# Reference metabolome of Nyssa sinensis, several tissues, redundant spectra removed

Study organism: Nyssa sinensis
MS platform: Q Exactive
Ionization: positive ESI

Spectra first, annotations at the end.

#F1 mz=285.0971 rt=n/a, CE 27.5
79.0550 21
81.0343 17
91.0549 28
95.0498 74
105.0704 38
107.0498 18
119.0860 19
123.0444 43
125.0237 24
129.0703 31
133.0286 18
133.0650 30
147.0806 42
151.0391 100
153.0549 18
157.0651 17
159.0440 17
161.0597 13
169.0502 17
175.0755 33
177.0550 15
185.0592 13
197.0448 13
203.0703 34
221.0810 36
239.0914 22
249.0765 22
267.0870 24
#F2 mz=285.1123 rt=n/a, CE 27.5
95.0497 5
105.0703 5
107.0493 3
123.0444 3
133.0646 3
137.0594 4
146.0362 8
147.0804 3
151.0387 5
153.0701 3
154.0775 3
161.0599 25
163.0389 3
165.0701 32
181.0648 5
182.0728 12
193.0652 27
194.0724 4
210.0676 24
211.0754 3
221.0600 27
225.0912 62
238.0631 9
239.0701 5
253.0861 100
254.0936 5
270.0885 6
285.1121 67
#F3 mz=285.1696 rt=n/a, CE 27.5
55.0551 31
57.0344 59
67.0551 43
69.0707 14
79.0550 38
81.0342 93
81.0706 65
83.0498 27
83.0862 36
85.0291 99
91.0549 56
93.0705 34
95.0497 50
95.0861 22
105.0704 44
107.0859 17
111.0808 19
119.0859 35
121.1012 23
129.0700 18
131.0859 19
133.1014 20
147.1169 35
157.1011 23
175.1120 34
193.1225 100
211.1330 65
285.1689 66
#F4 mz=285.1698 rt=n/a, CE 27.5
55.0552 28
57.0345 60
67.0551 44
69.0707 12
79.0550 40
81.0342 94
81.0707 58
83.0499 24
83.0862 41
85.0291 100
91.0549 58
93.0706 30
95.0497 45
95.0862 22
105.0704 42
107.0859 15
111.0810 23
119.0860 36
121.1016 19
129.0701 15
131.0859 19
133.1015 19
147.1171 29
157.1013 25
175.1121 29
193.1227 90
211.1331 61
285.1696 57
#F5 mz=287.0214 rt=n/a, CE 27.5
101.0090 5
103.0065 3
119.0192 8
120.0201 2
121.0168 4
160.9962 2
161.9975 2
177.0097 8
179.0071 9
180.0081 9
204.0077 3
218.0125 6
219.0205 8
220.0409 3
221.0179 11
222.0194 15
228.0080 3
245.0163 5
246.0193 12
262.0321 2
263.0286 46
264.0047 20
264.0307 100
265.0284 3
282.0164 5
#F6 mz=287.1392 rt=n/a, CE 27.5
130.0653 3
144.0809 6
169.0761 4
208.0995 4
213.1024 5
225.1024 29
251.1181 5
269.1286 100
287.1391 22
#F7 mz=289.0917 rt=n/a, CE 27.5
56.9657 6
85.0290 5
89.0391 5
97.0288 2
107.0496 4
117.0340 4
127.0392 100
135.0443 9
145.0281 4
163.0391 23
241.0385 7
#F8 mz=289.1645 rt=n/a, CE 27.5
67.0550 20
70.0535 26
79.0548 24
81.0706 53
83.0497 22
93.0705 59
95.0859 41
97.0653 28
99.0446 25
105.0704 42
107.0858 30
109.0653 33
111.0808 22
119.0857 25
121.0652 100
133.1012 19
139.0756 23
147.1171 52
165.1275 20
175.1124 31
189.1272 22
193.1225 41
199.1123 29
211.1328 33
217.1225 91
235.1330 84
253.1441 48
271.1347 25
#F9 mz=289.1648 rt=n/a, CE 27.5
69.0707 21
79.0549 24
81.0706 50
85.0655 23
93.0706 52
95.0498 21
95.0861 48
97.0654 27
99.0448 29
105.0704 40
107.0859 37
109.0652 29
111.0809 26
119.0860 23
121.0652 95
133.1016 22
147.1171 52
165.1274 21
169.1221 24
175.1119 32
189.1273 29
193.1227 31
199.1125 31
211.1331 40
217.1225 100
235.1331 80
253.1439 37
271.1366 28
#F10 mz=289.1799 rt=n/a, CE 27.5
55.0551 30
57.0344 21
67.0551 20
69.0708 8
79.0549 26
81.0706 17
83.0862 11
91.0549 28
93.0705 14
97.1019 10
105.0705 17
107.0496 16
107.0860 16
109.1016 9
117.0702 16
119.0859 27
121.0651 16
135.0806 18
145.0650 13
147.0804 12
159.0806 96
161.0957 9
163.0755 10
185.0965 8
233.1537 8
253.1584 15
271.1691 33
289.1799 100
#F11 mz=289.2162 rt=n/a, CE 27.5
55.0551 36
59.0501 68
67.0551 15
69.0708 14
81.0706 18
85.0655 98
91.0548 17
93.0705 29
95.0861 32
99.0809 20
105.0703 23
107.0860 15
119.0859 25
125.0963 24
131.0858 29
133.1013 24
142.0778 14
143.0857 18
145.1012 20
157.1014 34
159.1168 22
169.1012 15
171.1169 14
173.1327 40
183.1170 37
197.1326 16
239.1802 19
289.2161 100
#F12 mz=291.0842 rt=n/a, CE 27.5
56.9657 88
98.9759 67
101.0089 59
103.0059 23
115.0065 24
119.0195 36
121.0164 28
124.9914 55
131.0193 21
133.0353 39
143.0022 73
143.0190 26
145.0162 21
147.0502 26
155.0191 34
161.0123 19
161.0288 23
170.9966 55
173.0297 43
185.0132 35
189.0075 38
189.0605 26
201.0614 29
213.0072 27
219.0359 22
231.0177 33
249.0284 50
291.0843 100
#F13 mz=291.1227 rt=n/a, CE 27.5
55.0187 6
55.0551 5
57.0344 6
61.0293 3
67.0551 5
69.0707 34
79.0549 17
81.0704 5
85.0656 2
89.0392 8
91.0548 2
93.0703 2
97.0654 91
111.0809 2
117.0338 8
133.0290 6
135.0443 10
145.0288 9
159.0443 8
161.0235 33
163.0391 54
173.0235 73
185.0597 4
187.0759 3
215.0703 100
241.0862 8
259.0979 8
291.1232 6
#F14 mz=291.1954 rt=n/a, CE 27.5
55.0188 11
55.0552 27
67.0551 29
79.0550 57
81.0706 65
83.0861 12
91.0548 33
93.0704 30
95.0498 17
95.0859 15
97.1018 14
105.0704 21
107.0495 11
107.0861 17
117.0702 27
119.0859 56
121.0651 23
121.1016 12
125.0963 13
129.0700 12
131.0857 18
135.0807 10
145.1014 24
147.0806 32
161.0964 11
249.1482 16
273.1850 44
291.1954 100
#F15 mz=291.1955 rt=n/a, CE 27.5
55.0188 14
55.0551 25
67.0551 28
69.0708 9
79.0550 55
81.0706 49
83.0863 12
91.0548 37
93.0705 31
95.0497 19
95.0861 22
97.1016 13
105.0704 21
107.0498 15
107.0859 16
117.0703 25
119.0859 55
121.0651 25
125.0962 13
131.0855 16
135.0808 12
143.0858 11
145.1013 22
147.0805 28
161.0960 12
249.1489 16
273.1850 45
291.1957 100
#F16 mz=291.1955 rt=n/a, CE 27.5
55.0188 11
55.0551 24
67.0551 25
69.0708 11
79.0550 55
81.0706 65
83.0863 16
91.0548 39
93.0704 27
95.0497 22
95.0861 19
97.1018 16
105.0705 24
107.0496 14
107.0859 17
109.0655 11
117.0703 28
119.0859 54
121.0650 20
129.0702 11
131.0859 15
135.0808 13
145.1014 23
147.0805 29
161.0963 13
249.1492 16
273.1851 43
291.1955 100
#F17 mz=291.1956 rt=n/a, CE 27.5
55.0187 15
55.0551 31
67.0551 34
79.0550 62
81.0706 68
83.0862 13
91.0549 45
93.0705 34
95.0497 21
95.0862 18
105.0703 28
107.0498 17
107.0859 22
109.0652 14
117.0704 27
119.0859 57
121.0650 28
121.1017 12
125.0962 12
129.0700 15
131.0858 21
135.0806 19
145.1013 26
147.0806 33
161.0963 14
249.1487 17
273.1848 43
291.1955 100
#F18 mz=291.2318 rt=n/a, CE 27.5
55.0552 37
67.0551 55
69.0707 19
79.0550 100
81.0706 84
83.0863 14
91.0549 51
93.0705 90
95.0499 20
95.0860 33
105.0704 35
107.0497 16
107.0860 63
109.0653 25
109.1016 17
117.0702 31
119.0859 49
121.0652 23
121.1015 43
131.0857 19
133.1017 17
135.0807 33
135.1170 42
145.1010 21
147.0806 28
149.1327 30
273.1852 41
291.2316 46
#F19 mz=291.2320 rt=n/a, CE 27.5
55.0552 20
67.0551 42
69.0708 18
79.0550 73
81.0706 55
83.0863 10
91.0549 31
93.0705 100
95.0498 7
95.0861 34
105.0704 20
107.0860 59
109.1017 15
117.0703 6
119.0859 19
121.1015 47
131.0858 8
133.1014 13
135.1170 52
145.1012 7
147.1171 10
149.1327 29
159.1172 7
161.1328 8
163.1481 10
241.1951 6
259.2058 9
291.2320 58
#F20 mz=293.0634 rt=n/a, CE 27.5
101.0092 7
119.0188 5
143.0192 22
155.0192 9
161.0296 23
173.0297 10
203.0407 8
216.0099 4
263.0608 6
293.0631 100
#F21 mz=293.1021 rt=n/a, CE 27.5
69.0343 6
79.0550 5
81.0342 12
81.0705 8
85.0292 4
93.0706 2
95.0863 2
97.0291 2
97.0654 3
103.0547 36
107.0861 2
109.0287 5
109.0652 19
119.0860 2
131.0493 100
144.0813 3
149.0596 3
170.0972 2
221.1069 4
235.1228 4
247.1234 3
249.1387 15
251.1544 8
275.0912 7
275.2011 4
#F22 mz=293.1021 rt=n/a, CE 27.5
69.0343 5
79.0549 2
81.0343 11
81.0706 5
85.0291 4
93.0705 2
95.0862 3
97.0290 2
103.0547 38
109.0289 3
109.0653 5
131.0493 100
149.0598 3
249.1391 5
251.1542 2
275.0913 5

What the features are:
F1 (285.0971): Likely formula C13H16O7 ([M+H]+, ion C13H17O7+).
Fragment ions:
- 79.0550 C6H7+
- 81.0343 C5H5O+
- 91.0549 C7H7+
- 95.0498 C6H7O+
- 105.0704 C8H9+
- 107.0498 C7H7O+
- 119.0860 C9H11+
- 123.0444 C7H7O2+
- 125.0237 C6H5O3+
- 129.0703 C10H9+
- 133.0286 C8H5O2+
- 133.0650 C9H9O+
- 147.0806 C10H11O+
- 151.0391 C8H7O3+
- 153.0549 C8H9O3+
- 157.0651 C11H9O+
- 159.0440 C10H7O2+
- 161.0597 C10H9O2+
- 169.0502 C8H9O4+
- 175.0755 C11H11O2+
- 177.0550 C10H9O3+
- 185.0592 C12H9O2+
- 197.0448 C9H9O5+ loss of C4H8O2
- 203.0703 C12H11O3+ loss of CH6O4
- 221.0810 C12H13O4+ loss of CH2O2 + H2O
- 239.0914 C12H15O5+ loss of CH2O2
- 249.0765 C13H13O5+ loss of 2 H2O
- 267.0870 C13H15O6+ loss of H2O
F2 (285.1123): Ion formula C17H17O4+; adduct and structure open.
Fragment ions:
- 95.0497 C6H7O+
- 105.0703 C8H9+
- 137.0594 C8H9O2+
- 151.0387 C8H7O3+
- 161.0599 C10H9O2+
- 165.0701 C13H9+
- 181.0648 C13H9O+
- 182.0728 C13H10O+•
- 193.0652 C14H9O+ loss of C3H8O3
- 210.0676 C14H10O2+•
- 221.0600 C15H9O2+ loss of C2H8O2
- 225.0912 C15H13O2+ loss of C2H4O2
- 239.0701 C15H11O3+ loss of C2H6O
- 253.0861 C16H13O3+ loss of CH4O
- 285.1121 C17H17O4+ (precursor)
F3 (285.1696): Likely formula C15H24O5 ([M+H]+, ion C15H25O5+). Class: Fatty Acyls.
Fragment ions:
- 55.0551 C4H7+
- 57.0344 C3H5O+
- 67.0551 C5H7+
- 69.0707 C5H9+
- 79.0550 C6H7+
- 81.0342 C5H5O+
- 81.0706 C6H9+
- 83.0498 C5H7O+
- 83.0862 C6H11+
- 85.0291 C4H5O2+
- 91.0549 C7H7+
- 93.0705 C7H9+
- 95.0497 C6H7O+
- 95.0861 C7H11+
- 105.0704 C8H9+
- 107.0859 C8H11+
- 111.0808 C7H11O+
- 119.0859 C9H11+
- 121.1012 C9H13+
- 129.0700 C10H9+
- 131.0859 C10H11+
- 133.1014 C10H13+
- 147.1169 C11H15+
- 157.1011 C12H13+
- 175.1120 C12H15O+
- 193.1225 C12H17O2+ loss of C3H8O3
- 211.1330 C12H19O3+ loss of C3H6O2
- 285.1689 C15H25O5+ (precursor)
Chance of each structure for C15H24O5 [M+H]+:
- 0.11 O=C(CCCCCCCc1ccco1)OCC(O)CO (in silico)
- 0.10 CCC=CCC1C(=O)CCC1CC(=O)OCC(O)CO
- 0.79 none of these
F4 (285.1698): Likely formula C15H24O5 ([M+H]+, ion C15H25O5+). Class: Fatty Acyls. Estimated probability 0.73.
Fragment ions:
- 55.0552 C4H7+
- 57.0345 C3H5O+
- 67.0551 C5H7+
- 69.0707 C5H9+
- 79.0550 C6H7+
- 81.0342 C5H5O+
- 81.0707 C6H9+
- 83.0499 C5H7O+
- 83.0862 C6H11+
- 85.0291 C4H5O2+
- 91.0549 C7H7+
- 93.0706 C7H9+
- 95.0497 C6H7O+
- 95.0862 C7H11+
- 105.0704 C8H9+
- 107.0859 C8H11+
- 111.0810 C7H11O+
- 119.0860 C9H11+
- 121.1016 C9H13+
- 129.0701 C10H9+
- 131.0859 C10H11+
- 133.1015 C10H13+
- 147.1171 C11H15+
- 157.1013 C12H13+
- 175.1121 C12H15O+
- 193.1227 C12H17O2+ loss of C3H8O3
- 211.1331 C12H19O3+ loss of C3H6O2
- 285.1696 C15H25O5+ (precursor)
Chance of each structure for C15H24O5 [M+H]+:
- 0.11 O=C(CCCCCCCc1ccco1)OCC(O)CO (in silico)
- 0.10 CCC=CCC1C(=O)CCC1CC(=O)OCC(O)CO
- 0.79 none of these
F5 (287.0214): Unassigned.
F6 (287.1392): Likely formula C16H18N2O3 ([M+H]+, ion C16H19N2O3+).
Fragment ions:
- 144.0809 C10H10N+
- 169.0761 C11H9N2+
- 213.1024 C13H13N2O+ loss of C3H6O2
- 225.1024 C14H13N2O+ loss of C2H6O2
- 251.1181 C16H15N2O+ loss of 2 H2O
- 269.1286 C16H17N2O2+ loss of H2O
- 287.1391 C16H19N2O3+ (precursor)
Chance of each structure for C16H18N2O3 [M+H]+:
- 0.13 CC(O)C(O)CC(O)c1nccc2c1[nH]c1ccccc12
- 0.87 none of these
F7 (289.0917): Ion formula C12H17O8+; adduct and structure open. Class: Organooxygen compounds.
Fragment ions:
- 85.0290 C4H5O2+
- 89.0391 C7H5+
- 117.0340 C8H5O+
- 127.0392 C6H7O3+
- 135.0443 C8H7O2+
- 145.0281 C9H5O2+
- 163.0391 C9H7O3+
F8 (289.1645): Likely formula C14H24O6 ([M+H]+, ion C14H25O6+).
Fragment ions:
- 67.0550 C5H7+
- 79.0548 C6H7+
- 81.0706 C6H9+
- 83.0497 C5H7O+
- 93.0705 C7H9+
- 95.0859 C7H11+
- 97.0653 C6H9O+
- 99.0446 C5H7O2+
- 105.0704 C8H9+
- 107.0858 C8H11+
- 109.0653 C7H9O+
- 111.0808 C7H11O+
- 119.0857 C9H11+
- 121.0652 C8H9O+
- 133.1012 C10H13+
- 139.0756 C8H11O2+
- 147.1171 C11H15+
- 165.1275 C11H17O+
- 175.1124 C12H15O+
- 189.1272 C13H17O+
- 193.1225 C12H17O2+ loss of C2H8O4
- 199.1123 C14H15O+ loss of H10O5
- 211.1328 C12H19O3+ loss of C2H6O3
- 217.1225 C14H17O2+ loss of H8O4
- 235.1330 C14H19O3+ loss of 3 H2O
- 253.1441 C14H21O4+ loss of 2 H2O
Chance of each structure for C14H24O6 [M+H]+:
- 0.30 3,10-dihydroxy-4,9-dimethyldodec-6-enedioic acid, CC(CC=CCC(C)C(O)CC(=O)O)C(O)CC(=O)O
- 0.70 none of these
F9 (289.1648): Likely formula C14H24O6 ([M+H]+, ion C14H25O6+). Estimated probability 0.97.
Fragment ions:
- 69.0707 C5H9+
- 79.0549 C6H7+
- 81.0706 C6H9+
- 85.0655 C5H9O+
- 93.0706 C7H9+
- 95.0498 C6H7O+
- 95.0861 C7H11+
- 97.0654 C6H9O+
- 99.0448 C5H7O2+
- 105.0704 C8H9+
- 107.0859 C8H11+
- 109.0652 C7H9O+
- 111.0809 C7H11O+
- 119.0860 C9H11+
- 121.0652 C8H9O+
- 133.1016 C10H13+
- 147.1171 C11H15+
- 165.1274 C11H17O+
- 169.1221 C10H17O2+
- 175.1119 C12H15O+
- 189.1273 C13H17O+
- 193.1227 C12H17O2+ loss of C2H8O4
- 199.1125 C14H15O+ loss of H10O5
- 211.1331 C12H19O3+ loss of C2H6O3
- 217.1225 C14H17O2+ loss of H8O4
- 235.1331 C14H19O3+ loss of 3 H2O
- 253.1439 C14H21O4+ loss of 2 H2O
Chance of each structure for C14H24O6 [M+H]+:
- 0.30 3,10-dihydroxy-4,9-dimethyldodec-6-enedioic acid, CC(CC=CCC(C)C(O)CC(=O)O)C(O)CC(=O)O
- 0.70 none of these
F10 (289.1799): Ion formula C18H25O3+; adduct and structure open.
Fragment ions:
- 55.0551 C4H7+
- 57.0344 C3H5O+
- 67.0551 C5H7+
- 69.0708 C5H9+
- 79.0549 C6H7+
- 81.0706 C6H9+
- 83.0862 C6H11+
- 91.0549 C7H7+
- 93.0705 C7H9+
- 97.1019 C7H13+
- 105.0705 C8H9+
- 107.0496 C7H7O+
- 107.0860 C8H11+
- 109.1016 C8H13+
- 117.0702 C9H9+
- 119.0859 C9H11+
- 121.0651 C8H9O+
- 135.0806 C9H11O+
- 145.0650 C10H9O+
- 147.0804 C10H11O+
- 159.0806 C11H11O+
- 161.0957 C11H13O+
- 163.0755 C10H11O2+
- 185.0965 C13H13O+
- 233.1537 C15H21O2+ loss of C3H4O
- 253.1584 C18H21O+ loss of 2 H2O
- 271.1691 C18H23O2+ loss of H2O
- 289.1799 C18H25O3+ (precursor)
F11 (289.2162): Ion formula C19H29O2+; adduct and structure open. Estimated probability 1.00.
Fragment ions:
- 55.0551 C4H7+
- 59.0501 C3H7O+
- 67.0551 C5H7+
- 69.0708 C5H9+
- 81.0706 C6H9+
- 85.0655 C5H9O+
- 91.0548 C7H7+
- 93.0705 C7H9+
- 95.0861 C7H11+
- 99.0809 C6H11O+
- 105.0703 C8H9+
- 107.0860 C8H11+
- 119.0859 C9H11+
- 125.0963 C8H13O+
- 131.0858 C10H11+
- 133.1013 C10H13+
- 142.0778 C11H10+•
- 143.0857 C11H11+
- 145.1012 C11H13+
- 157.1014 C12H13+
- 159.1168 C12H15+
- 171.1169 C13H15+
- 173.1327 C13H17+
- 239.1802 C18H23+ loss of CH6O2
- 289.2161 C19H29O2+ (precursor)
F12 (291.0842): Not annotated.
F13 (291.1227): Ion formula C16H19O5+; adduct and structure open.
Fragment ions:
- 55.0187 C3H3O+
- 55.0551 C4H7+
- 57.0344 C3H5O+
- 67.0551 C5H7+
- 69.0707 C5H9+
- 79.0549 C6H7+
- 81.0704 C6H9+
- 89.0392 C7H5+
- 97.0654 C6H9O+
- 117.0338 C8H5O+
- 133.0290 C8H5O2+
- 135.0443 C8H7O2+
- 145.0288 C9H5O2+
- 159.0443 C10H7O2+
- 161.0235 C9H5O3+
- 163.0391 C9H7O3+
- 215.0703 C13H11O3+ loss of C3H8O2
- 241.0862 C15H13O3+ loss of CH6O2
- 259.0979 C15H15O4+ loss of CH4O
- 291.1232 C16H19O5+ (precursor)
F14 (291.1954): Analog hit: FA 18:2;O3 | [M+H-2H2O]+ | delta -2.0157 | -H2. (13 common, 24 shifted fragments) That gives C18H27O3+. The scaffold is a hypothesis.
Fragment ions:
- 55.0188 C3H3O+
- 55.0552 C4H7+
- 67.0551 C5H7+
- 79.0550 C6H7+
- 81.0706 C6H9+
- 83.0861 C6H11+
- 91.0548 C7H7+
- 93.0704 C7H9+
- 95.0498 C6H7O+
- 95.0859 C7H11+
- 97.1018 C7H13+
- 105.0704 C8H9+
- 107.0495 C7H7O+
- 107.0861 C8H11+
- 117.0702 C9H9+
- 119.0859 C9H11+
- 121.0651 C8H9O+
- 121.1016 C9H13+
- 125.0963 C8H13O+
- 129.0700 C10H9+
- 131.0857 C10H11+
- 135.0807 C9H11O+
- 145.1014 C11H13+
- 147.0806 C10H11O+
- 161.0964 C11H13O+
- 273.1850 C18H25O2+ loss of H2O
- 291.1954 C18H27O3+ (precursor)
F15 (291.1955): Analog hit: FA 18:4;O | [M+H]+ | delta -2.0157 | -H2. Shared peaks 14, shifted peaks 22. So [M+H]+ of C18H26O3. Most simply two fewer hydrogens (one more ring or double bond), position undetermined. The scaffold is a hypothesis.
Fragment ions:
- 55.0188 C3H3O+
- 55.0551 C4H7+
- 67.0551 C5H7+
- 69.0708 C5H9+
- 79.0550 C6H7+
- 81.0706 C6H9+
- 83.0863 C6H11+
- 91.0548 C7H7+
- 93.0705 C7H9+
- 95.0497 C6H7O+
- 95.0861 C7H11+
- 97.1016 C7H13+
- 105.0704 C8H9+
- 107.0498 C7H7O+
- 107.0859 C8H11+
- 117.0703 C9H9+
- 119.0859 C9H11+
- 121.0651 C8H9O+
- 125.0962 C8H13O+
- 131.0855 C10H11+
- 135.0808 C9H11O+
- 143.0858 C11H11+
- 145.1013 C11H13+
- 147.0805 C10H11O+
- 161.0960 C11H13O+
- 273.1850 C18H25O2+ loss of H2O
- 291.1957 C18H27O3+ (precursor)
F16 (291.1955): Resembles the [M+H-H2O]+ spectrum of FA 18:3;O2 (m/z 293.2111); the precursor differs by -H2. (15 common, 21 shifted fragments) Ion formula C18H27O3+. The formula is firmer than the structure.
Fragment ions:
- 55.0188 C3H3O+
- 55.0551 C4H7+
- 67.0551 C5H7+
- 69.0708 C5H9+
- 79.0550 C6H7+
- 81.0706 C6H9+
- 83.0863 C6H11+
- 91.0548 C7H7+
- 93.0704 C7H9+
- 95.0497 C6H7O+
- 95.0861 C7H11+
- 97.1018 C7H13+
- 105.0705 C8H9+
- 107.0496 C7H7O+
- 107.0859 C8H11+
- 109.0655 C7H9O+
- 117.0703 C9H9+
- 119.0859 C9H11+
- 121.0650 C8H9O+
- 129.0702 C10H9+
- 131.0859 C10H11+
- 135.0808 C9H11O+
- 145.1014 C11H13+
- 147.0805 C10H11O+
- 161.0963 C11H13O+
- 273.1851 C18H25O2+ loss of H2O
- 291.1955 C18H27O3+ (precursor)
F17 (291.1956): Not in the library, but it fragments like FA 18:4;O offset by -2.0157 = -H2. 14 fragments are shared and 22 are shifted. So [M+H]+ of C18H26O3. Reads as two fewer hydrogens (one more ring or double bond). The formula is firmer than the structure.
Fragment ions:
- 55.0187 C3H3O+
- 55.0551 C4H7+
- 67.0551 C5H7+
- 79.0550 C6H7+
- 81.0706 C6H9+
- 83.0862 C6H11+
- 91.0549 C7H7+
- 93.0705 C7H9+
- 95.0497 C6H7O+
- 95.0862 C7H11+
- 105.0703 C8H9+
- 107.0498 C7H7O+
- 107.0859 C8H11+
- 109.0652 C7H9O+
- 117.0704 C9H9+
- 119.0859 C9H11+
- 121.0650 C8H9O+
- 121.1017 C9H13+
- 125.0962 C8H13O+
- 129.0700 C10H9+
- 131.0858 C10H11+
- 135.0806 C9H11O+
- 145.1013 C11H13+
- 147.0806 C10H11O+
- 161.0963 C11H13O+
- 273.1848 C18H25O2+ loss of H2O
- 291.1955 C18H27O3+ (precursor)
F18 (291.2318): Ion formula C19H31O2+; adduct and structure open.
Fragment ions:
- 55.0552 C4H7+
- 67.0551 C5H7+
- 69.0707 C5H9+
- 79.0550 C6H7+
- 81.0706 C6H9+
- 83.0863 C6H11+
- 91.0549 C7H7+
- 93.0705 C7H9+
- 95.0499 C6H7O+
- 95.0860 C7H11+
- 105.0704 C8H9+
- 107.0497 C7H7O+
- 107.0860 C8H11+
- 109.0653 C7H9O+
- 109.1016 C8H13+
- 117.0702 C9H9+
- 119.0859 C9H11+
- 121.0652 C8H9O+
- 121.1015 C9H13+
- 131.0857 C10H11+
- 133.1017 C10H13+
- 135.0807 C9H11O+
- 135.1170 C10H15+
- 145.1010 C11H13+
- 147.0806 C10H11O+
- 149.1327 C11H17+
- 291.2316 C19H31O2+ (precursor)
F19 (291.2320): Ion formula C19H31O2+; adduct and structure open. Class: Fatty Acyls. Estimated probability 1.00.
Fragment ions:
- 55.0552 C4H7+
- 67.0551 C5H7+
- 69.0708 C5H9+
- 79.0550 C6H7+
- 81.0706 C6H9+
- 83.0863 C6H11+
- 91.0549 C7H7+
- 93.0705 C7H9+
- 95.0498 C6H7O+
- 95.0861 C7H11+
- 105.0704 C8H9+
- 107.0860 C8H11+
- 109.1017 C8H13+
- 117.0703 C9H9+
- 119.0859 C9H11+
- 121.1015 C9H13+
- 131.0858 C10H11+
- 133.1014 C10H13+
- 135.1170 C10H15+
- 145.1012 C11H13+
- 147.1171 C11H15+
- 149.1327 C11H17+
- 159.1172 C12H15+
- 161.1328 C12H17+
- 163.1481 C12H19+
- 241.1951 C18H25+ loss of CH6O2
- 259.2058 C18H27O+ loss of CH4O
- 291.2320 C19H31O2+ (precursor)
F20 (293.0634): No annotation.
F21 (293.1021): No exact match. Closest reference: Glucopyranose, 1-O-[(2E)-3-(2-hydroxyphenyl)-1-oxo-2-propen-1-yl]-, O=C(C=Cc1ccccc1O)OC1OC(CO)C(O)C(O)C1O ([M+H-H2O]+ 309.0969), shifted by -15.9949 (-O). (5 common, 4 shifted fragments) Ion formula C15H17O6+. The scaffold is a hypothesis.
Fragment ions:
- 69.0343 C4H5O+
- 81.0342 C5H5O+
- 85.0292 C4H5O2+
- 103.0547 C8H7+
- 109.0287 C6H5O2+
- 131.0493 C9H7O+
- 149.0596 C9H9O2+
- 275.0912 C15H15O5+ loss of H2O
F22 (293.1021): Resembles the [M+H-H2O]+ spectrum of Glucopyranose, 1-O-[(2E)-3-(2-hydroxyphenyl)-1-oxo-2-propen-1-yl]- (O=C(C=Cc1ccccc1O)OC1OC(CO)C(O)C(O)C1O, m/z 309.0969); the precursor differs by -O. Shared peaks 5, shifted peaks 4. That gives C15H17O6+. The scaffold is a hypothesis.
Fragment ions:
- 69.0343 C4H5O+
- 81.0343 C5H5O+
- 85.0291 C4H5O2+
- 103.0547 C8H7+
- 109.0289 C6H5O2+
- 131.0493 C9H7O+
- 149.0598 C9H9O2+
- 275.0913 C15H15O5+ loss of H2O
